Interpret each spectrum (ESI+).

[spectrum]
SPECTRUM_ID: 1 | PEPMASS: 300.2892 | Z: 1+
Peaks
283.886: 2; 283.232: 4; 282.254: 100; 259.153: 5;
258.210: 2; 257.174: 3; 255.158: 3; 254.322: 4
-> Composition C18H38NO2+; not identified further. Retention 5454 s. Collision energy 35.

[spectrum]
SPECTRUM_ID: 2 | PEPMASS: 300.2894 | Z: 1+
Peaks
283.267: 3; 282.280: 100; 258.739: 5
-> Composition C18H38NO2+; not identified further. Retention 5378 s. Collision energy 35.
Annotated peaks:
  282.280: C18H36NO+ (H2O lost)

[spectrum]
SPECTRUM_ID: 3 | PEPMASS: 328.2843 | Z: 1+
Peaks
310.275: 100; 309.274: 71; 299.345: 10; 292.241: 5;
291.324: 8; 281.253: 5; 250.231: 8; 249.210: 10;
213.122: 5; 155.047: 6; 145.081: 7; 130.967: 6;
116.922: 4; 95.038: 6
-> Composition C19H38NO3+; not identified further. Retention 6007 s. Collision energy 35.
Annotated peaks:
  310.275: C19H36NO2+ (H2O lost)
  249.210: C16H27NO+•

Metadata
Acquired on: LTQ-FT (Thermo Fisher Scientific)
Run details: blank injection
Study: LC-MS analysis of parsley
